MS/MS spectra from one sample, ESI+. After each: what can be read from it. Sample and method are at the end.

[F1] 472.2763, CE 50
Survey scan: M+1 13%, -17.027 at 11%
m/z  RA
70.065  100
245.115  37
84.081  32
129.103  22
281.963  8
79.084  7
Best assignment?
Likely formula C21H37N5O7 ([M+H]+, ion C21H38N5O7+). Estimated probability 1.00. It comes off at 12.4 min.
Possible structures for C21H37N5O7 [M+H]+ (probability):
CC(C)C(NC(=O)C(N)CCCCN)C(=O)N1CCCC1C(=O)NC(CCC(=O)O)C(=O)O (in silico): 20%
other: 80%
Fragment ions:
129.103: C6H13N2O+
84.081: C5H10N+
70.065: C4H8N+

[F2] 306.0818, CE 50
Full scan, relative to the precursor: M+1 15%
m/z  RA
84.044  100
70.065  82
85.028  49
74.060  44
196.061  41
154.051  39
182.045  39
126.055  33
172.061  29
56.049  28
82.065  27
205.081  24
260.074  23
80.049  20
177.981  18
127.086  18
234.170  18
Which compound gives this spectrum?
Composition C11H16NO9+; not identified further. Class: Carboxylic acids and derivatives. Estimated probability 0.98. It comes off at 12.4 min.
Possible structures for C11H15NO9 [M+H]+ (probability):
CC(=O)N(C(CCC(=O)O)C(=O)O)C(CC(=O)O)C(=O)O (in silico): 8%
O=C(O)CCC(NC(CCC(=O)C(=O)O)C(=O)O)C(=O)O (in silico): 5%
other: 87%
Fragment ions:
196.061: C9H10NO4+
182.045: C8H8NO4+
172.061: C7H10NO4+
154.051: C7H8NO3+
126.055: C6H8NO2+
85.028: C4H5O2+
84.044: C4H6NO+
82.065: C5H8N+
80.049: C5H6N+
74.060: C3H8NO+
70.065: C4H8N+
56.049: C3H6N+

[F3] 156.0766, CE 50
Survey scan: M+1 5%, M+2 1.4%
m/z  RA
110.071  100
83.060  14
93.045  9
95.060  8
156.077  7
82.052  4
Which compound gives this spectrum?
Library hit: histidine; C6H9N3O2; [M+H]+; NC(Cc1cnc[nH]1)C(=O)O. (Organic acids and derivatives > Carboxylic acids and derivatives). It comes off at 12.5 min.
Fragment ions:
156.077: precursor
110.071: C5H8N3+ histidine immonium
95.060: C5H7N2+ (CH3NO2 lost)
93.045: C5H5N2+ (CH5NO2 lost)
83.060: C4H7N2+ (C2H3NO2 lost)

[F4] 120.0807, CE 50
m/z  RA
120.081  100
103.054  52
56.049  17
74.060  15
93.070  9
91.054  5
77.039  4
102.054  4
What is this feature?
Composition C8H10N+; not identified further. May be an in-source fragment. Estimated probability 1.00. It comes off at 12.5 min.
Fragment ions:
120.081: precursor
103.054: C8H7+ (NH3 lost)
93.070: C7H9+ (HCN lost)
91.054: C7H7+ (CH3N lost)
77.039: C6H5+ (C2H5N lost)
56.049: C3H6N+ (C5H4 lost)

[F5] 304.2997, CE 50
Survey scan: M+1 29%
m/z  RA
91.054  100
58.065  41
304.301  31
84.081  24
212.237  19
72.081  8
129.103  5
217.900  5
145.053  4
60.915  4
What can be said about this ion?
Composition C21H38N+; not identified further. Class: Benzene and substituted derivatives. Estimated probability 1.00. It comes off at 12.5 min.
Fragment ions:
304.301: precursor
212.237: C14H30N+ (C7H8 lost)
91.054: C7H7+
84.081: C5H10N+
72.081: C4H10N+
58.065: C3H8N+

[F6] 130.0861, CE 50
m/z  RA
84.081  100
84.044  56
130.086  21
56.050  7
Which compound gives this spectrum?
Composition C6H12NO2+; not identified further. Class: Carboxylic acids and derivatives. May be an in-source fragment. Estimated probability 1.00. It comes off at 12.5 min.
Fragment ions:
130.086: precursor
84.081: C5H10N+ (CH2O2 lost)
84.044: C4H6NO+ (C2H6O lost)
56.050: C3H6N+ (C3H6O2 lost)

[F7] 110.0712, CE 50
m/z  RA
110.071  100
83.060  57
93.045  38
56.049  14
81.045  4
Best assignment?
Composition C5H8N3+; not identified further. May be an in-source fragment. Estimated probability 1.00. It comes off at 12.5 min.
Fragment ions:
110.071: precursor
93.045: C5H5N2+ (NH3 lost)
83.060: C4H7N2+ (HCN lost)
81.045: C4H5N2+ (CH3N lost)
56.049: C3H6N+ (C2H2N2 lost)

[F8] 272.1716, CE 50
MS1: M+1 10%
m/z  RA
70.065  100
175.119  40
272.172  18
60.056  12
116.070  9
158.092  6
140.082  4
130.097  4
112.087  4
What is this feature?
Likely formula C11H21N5O3 ([M+H]+, ion C11H22N5O3+). Class: Carboxylic acids and derivatives. Estimated probability 0.98. It comes off at 12.5 min.
Possible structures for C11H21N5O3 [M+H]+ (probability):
NC(N)=NCCCC(N)C(=O)N1CCCC1C(=O)O: 40%
Prolylarginine, N=C(N)NCCCC(NC(=O)C1CCCN1)C(=O)O: 7%
other: 53%
Fragment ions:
272.172: precursor
175.119: C6H15N4O2+ (C5H7NO lost)
158.092: C6H12N3O2+
140.082: C6H10N3O+
130.097: C5H12N3O+
116.070: C5H10NO2+
112.087: C5H10N3+
70.065: C4H8N+

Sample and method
Organism or sample type: Escherichia coli
Mass spectrometer: Thermo Orbitrap Exploris 240
Sample: dose: 4x MIC; strain: clinical isolate; material: culture supernatant; time: 4 h
Project: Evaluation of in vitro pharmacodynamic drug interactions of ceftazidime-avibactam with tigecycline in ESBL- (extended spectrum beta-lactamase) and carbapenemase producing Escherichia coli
